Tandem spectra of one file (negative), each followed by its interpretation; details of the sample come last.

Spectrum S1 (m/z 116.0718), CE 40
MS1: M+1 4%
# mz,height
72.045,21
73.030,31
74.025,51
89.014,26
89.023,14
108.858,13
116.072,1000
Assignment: Fragments: 74.025 C2H4NO2-, 73.030 C3H5O2-, 72.045 C3H6NO-. Composition C5H10NO2-; not identified further. Estimated probability 1.00. Elutes at 17.1 min.

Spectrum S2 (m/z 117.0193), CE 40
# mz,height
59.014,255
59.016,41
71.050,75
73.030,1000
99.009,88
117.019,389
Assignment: Fragments: 99.009 C4H3O3-, 73.030 C3H5O2-, 59.014 C2H3O2-. Composition C4H5O4-; not identified further. Estimated probability 1.00. Elutes at 17.1 min.

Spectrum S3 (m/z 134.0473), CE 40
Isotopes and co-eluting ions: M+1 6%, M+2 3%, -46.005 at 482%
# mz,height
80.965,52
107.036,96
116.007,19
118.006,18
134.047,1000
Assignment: Composition C5H4N5-; not identified further. Estimated probability 1.00. Elutes at 17.2 min.

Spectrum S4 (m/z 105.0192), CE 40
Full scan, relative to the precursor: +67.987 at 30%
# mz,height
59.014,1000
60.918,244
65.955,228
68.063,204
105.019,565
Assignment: Composition C3H5O4-; not identified further. Estimated probability 1.00. Elutes at 17.2 min.

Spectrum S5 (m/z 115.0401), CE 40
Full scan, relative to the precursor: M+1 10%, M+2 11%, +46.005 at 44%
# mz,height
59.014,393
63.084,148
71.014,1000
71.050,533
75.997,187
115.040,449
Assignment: Main product ions: 71.050 C4H7O-, 71.014 C3H3O2-. Ion C5H7O3-, likely [M-H]- of C5H8O3; structure open. Estimated probability 0.95. Elutes at 17.2 min.
Structure candidates for C5H8O3 [M-H]-, most likely first: 5-oxopentanoate, O=CCCCC(=O)O (15%); 4-methyloxetane-2-carboxylic acid, CC1CC(C(=O)O)O1 (12%); 4-(1-hydroxyethyl)oxetan-2-one, CC(O)C1CC(=O)O1 (5%); other (68%)

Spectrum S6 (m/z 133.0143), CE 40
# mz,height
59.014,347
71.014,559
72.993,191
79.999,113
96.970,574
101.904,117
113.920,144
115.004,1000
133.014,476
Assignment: Fragment formulas: 115.004 C4H3O4-, 71.014 C3H3O2-, 59.014 C2H3O2-. Composition C4H5O5-; not identified further. Estimated probability 1.00. Elutes at 17.2 min.

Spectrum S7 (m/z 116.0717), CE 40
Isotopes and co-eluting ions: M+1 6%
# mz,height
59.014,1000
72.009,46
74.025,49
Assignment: Assigned ions: 74.025 C2H4NO2-, 72.009 C2H2NO2-, 59.014 C2H3O2-. Composition C5H10NO2-; not identified further. Estimated probability 1.00. Elutes at 17.2 min.

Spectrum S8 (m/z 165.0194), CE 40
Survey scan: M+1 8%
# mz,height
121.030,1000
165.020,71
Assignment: Ion C8H5O4-, likely [M-H]- of C8H6O4; structure open. Estimated probability 0.97. Elutes at 17.2 min.
Structure candidates for C8H6O4 [M-H]-, most likely first: Terephthalic acid, O=C(O)c1ccc(C(=O)O)cc1 (30%); other (70%)

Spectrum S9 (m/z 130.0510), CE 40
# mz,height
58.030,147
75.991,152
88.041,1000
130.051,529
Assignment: Peaks explained: 88.041 C3H6NO2-, 58.030 C2H4NO-. Composition C5H8NO3-; not identified further. Estimated probability 1.00. Elutes at 17.2 min.

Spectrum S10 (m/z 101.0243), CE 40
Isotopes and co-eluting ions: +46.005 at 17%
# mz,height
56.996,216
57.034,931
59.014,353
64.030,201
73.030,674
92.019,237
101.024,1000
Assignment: Ion C4H5O3-, likely [M-H]- of C4H6O3; structure open. Estimated probability 0.96. Elutes at 17.3 min.

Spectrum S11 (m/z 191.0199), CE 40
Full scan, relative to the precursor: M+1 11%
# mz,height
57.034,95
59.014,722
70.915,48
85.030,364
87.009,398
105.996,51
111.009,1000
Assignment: Peaks explained: 111.009 C5H3O3-, 87.009 C3H3O3-, 59.014 C2H3O2-. [M-H]- of C6H8O7. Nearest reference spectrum Citric acid, O=C(O)CC(O)(CC(=O)O)C(=O)O; the fit is partial, so an isomer is as likely. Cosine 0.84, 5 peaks. Elutes at 17.3 min.

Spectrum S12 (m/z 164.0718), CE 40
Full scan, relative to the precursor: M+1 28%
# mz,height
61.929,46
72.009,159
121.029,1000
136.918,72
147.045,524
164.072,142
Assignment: Unassigned. Elutes at 17.3 min.

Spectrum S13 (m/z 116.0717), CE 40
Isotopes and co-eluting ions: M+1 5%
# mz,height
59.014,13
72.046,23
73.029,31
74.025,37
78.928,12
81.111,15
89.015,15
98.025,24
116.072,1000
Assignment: Fragments: 74.025 C2H4NO2-, 73.029 C3H5O2-. Composition C5H10NO2-; not identified further. Class: Carboxylic acids and derivatives. Estimated probability 1.00. Elutes at 17.3 min.

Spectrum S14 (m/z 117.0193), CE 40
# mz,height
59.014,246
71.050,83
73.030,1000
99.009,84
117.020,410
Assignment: Fragment formulas: 73.030 C3H5O2-, 59.014 C2H3O2-. Composition C4H5O4-; not identified further. Estimated probability 1.00. Elutes at 17.3 min.

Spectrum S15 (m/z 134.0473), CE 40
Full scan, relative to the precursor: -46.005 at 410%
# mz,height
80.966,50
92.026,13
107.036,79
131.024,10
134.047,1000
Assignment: Fragment formulas: 107.036 C4H3N4-, 92.026 C4H2N3-. Composition C5H4N5-; not identified further. Estimated probability 1.00. Elutes at 17.4 min.

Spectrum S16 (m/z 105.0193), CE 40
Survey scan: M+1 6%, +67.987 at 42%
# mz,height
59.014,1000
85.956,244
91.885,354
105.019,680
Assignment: Composition C3H5O4-; not identified further. Estimated probability 1.00. Elutes at 17.4 min.

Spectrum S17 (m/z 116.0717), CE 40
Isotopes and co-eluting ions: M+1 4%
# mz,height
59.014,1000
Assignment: Composition C5H10NO2-; not identified further. Estimated probability 1.00. Elutes at 17.4 min.

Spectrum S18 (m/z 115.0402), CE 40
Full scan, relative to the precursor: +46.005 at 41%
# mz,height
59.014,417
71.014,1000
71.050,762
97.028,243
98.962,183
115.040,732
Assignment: Fragments: 71.050 C4H7O-, 71.014 C3H3O2-, 59.014 C2H3O2-. Ion C5H7O3-, likely [M-H]- of C5H8O3; structure open. Estimated probability 0.94. Elutes at 17.4 min.
Structure candidates for C5H8O3 [M-H]-, most likely first: 5-oxopentanoate, O=CCCCC(=O)O (22%); other (78%)

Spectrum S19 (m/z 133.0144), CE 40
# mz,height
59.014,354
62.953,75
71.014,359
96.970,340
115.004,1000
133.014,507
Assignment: Fragments: 115.004 C4H3O4-, 71.014 C3H3O2-, 59.014 C2H3O2-. Composition C4H5O5-; not identified further. Estimated probability 1.00. Elutes at 17.4 min.

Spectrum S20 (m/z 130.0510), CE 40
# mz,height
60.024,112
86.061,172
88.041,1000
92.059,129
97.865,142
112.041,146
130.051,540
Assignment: Fragment formulas: 112.041 C5H6NO2-, 88.041 C3H6NO2-, 86.061 C4H8NO-. Composition C5H8NO3-; not identified further. Estimated probability 1.00. Elutes at 17.4 min.

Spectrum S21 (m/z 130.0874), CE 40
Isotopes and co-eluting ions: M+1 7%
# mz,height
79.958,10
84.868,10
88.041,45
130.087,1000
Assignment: Composition C6H12NO2-; not identified further. Estimated probability 0.98. Elutes at 17.5 min.

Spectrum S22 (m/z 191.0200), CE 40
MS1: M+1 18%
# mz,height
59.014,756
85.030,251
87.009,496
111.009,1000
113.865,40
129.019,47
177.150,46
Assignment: Fragments: 111.009 C5H3O3-, 87.009 C3H3O3-, 59.014 C2H3O2-. Level 3: C6H8O7 | [M-H]- | Citric acid or isomer | O=C(O)CC(O)(CC(=O)O)C(=O)O. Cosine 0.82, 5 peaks. Elutes at 17.5 min.

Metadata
Species: Homo sapiens
Mass spectrometer: Thermo Q Exactive Plus Orbitrap
Clinical group: glioblastoma
Material: peripheral blood myeloid cells
This injection: chromatography: HILIC; Water''s Xbridge amide (100 x 3mm, 3.5 um); treatment: PBMC
Title: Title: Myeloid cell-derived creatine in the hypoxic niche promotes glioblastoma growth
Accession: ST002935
